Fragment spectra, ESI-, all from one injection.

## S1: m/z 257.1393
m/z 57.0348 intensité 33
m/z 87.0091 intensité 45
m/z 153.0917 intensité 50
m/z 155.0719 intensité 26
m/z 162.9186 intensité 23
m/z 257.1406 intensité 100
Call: The ion is C13H21O5-. It comes off at 4.0 min. Energy setting: 30.
Fragment ions: m/z 257.1406 C13H21O5- precursor | m/z 155.0719 C8H11O3- | m/z 153.0917 C9H13O2- | m/z 87.0091 C3H3O3- | m/z 57.0348 C3H5O-

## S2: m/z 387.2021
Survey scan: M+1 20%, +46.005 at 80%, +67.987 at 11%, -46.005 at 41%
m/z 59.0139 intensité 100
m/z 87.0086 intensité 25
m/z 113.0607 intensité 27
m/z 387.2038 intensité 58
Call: The ion is C19H31O8-. It comes off at 4.0 min. Energy setting: 30.
Fragment ions: m/z 387.2038 C19H31O8- precursor | m/z 113.0607 C6H9O2- | m/z 87.0086 C3H3O3- | m/z 59.0139 C2H3O2-

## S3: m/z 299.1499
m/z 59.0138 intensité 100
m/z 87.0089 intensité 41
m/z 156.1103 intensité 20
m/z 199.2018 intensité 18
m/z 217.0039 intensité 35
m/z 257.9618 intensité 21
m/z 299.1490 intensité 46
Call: The ion is C15H23O6-. This ion alone may not settle the call. It comes off at 4.0 min. Energy setting: 30.
Fragment ions: m/z 299.1490 C15H23O6- precursor | m/z 87.0089 C3H3O3- | m/z 59.0138 C2H3O2-

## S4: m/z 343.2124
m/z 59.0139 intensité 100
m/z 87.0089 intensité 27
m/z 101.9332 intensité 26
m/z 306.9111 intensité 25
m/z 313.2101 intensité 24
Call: The ion is C18H31O6-. It comes off at 4.0 min. Energy setting: 30.
Fragment ions: m/z 87.0089 C3H3O3- | m/z 59.0139 C2H3O2-

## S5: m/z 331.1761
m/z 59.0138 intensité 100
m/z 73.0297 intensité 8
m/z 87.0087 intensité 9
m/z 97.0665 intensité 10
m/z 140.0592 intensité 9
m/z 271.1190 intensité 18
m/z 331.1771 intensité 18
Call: The ion is C16H27O7-. It comes off at 4.0 min. Energy setting: 30.
Fragment ions: m/z 331.1771 C16H27O7- precursor | m/z 271.1190 C13H19O6- | m/z 97.0665 C6H9O- | m/z 87.0087 C3H3O3- | m/z 73.0297 C3H5O2- | m/z 59.0138 C2H3O2-

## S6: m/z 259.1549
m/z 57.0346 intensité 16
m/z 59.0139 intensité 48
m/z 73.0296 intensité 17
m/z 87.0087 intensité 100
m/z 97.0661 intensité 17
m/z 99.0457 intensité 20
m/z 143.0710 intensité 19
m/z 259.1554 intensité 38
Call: The ion is C13H23O5-. It comes off at 4.1 min. Energy setting: 30.
Fragment ions: m/z 259.1554 C13H23O5- precursor | m/z 143.0710 C7H11O3- | m/z 99.0457 C5H7O2- | m/z 97.0661 C6H9O- | m/z 87.0087 C3H3O3- | m/z 73.0296 C3H5O2- | m/z 59.0139 C2H3O2- | m/z 57.0346 C3H5O-

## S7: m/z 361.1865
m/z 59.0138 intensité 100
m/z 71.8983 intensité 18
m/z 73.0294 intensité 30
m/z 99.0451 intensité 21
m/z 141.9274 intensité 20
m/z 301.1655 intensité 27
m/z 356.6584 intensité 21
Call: The ion is C17H29O8-. It comes off at 4.1 min. Energy setting: 30.
Fragment ions: m/z 301.1655 C15H25O6- | m/z 99.0451 C5H7O2- | m/z 73.0294 C3H5O2- | m/z 59.0138 C2H3O2-

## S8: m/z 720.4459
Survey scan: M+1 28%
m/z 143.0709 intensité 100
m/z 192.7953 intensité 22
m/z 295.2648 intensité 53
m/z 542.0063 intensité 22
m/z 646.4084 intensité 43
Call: Unassigned. It comes off at 4.1 min. Energy setting: 30.

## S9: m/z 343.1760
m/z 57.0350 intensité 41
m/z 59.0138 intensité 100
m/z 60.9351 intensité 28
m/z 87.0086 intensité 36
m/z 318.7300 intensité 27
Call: The ion is C17H27O7-. It comes off at 4.1 min. Energy setting: 30.
Fragment ions: m/z 87.0086 C3H3O3- | m/z 59.0138 C2H3O2- | m/z 57.0350 C3H5O-

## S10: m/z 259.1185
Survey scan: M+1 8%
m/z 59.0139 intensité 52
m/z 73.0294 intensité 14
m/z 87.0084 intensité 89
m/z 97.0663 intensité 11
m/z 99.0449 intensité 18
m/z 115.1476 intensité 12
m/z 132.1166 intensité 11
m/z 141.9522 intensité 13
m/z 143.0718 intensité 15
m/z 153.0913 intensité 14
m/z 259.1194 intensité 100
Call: The ion is C12H19O6-. It comes off at 4.1 min. Energy setting: 30.
Fragment ions: m/z 259.1194 C12H19O6- precursor | m/z 153.0913 C9H13O2- | m/z 143.0718 C7H11O3- | m/z 99.0449 C5H7O2- | m/z 97.0663 C6H9O- | m/z 87.0084 C3H3O3- | m/z 73.0294 C3H5O2- | m/z 59.0139 C2H3O2-

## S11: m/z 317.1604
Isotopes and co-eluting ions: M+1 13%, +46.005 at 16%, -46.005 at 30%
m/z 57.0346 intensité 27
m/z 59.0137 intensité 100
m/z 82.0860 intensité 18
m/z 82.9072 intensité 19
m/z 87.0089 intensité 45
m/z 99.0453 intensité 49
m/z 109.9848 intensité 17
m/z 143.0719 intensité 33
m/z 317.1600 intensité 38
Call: The ion is C15H25O7-. It comes off at 4.1 min. Energy setting: 30.
Fragment ions: m/z 317.1600 C15H25O7- precursor | m/z 143.0719 C7H11O3- | m/z 99.0453 C5H7O2- | m/z 87.0089 C3H3O3- | m/z 59.0137 C2H3O2- | m/z 57.0346 C3H5O-

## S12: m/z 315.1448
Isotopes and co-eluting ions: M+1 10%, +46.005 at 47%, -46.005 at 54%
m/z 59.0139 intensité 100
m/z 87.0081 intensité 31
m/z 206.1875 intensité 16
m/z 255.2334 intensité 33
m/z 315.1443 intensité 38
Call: The ion is C15H23O7-. This ion alone may not settle the call. It comes off at 4.1 min. Energy setting: 30.
Fragment ions: m/z 315.1443 C15H23O7- precursor | m/z 87.0081 C3H3O3- | m/z 59.0139 C2H3O2-

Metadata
Organism: Caenorhabditis elegans
MS platform: Thermo Orbitrap ID-X Tribrid
Method: negative mode lipidomics, C18
Genotype: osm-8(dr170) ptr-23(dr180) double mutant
Material: whole worms (day 1 adults)
Time: day 1 adult
Medium: NGM plates with OP50, 51 mM NaCl
Run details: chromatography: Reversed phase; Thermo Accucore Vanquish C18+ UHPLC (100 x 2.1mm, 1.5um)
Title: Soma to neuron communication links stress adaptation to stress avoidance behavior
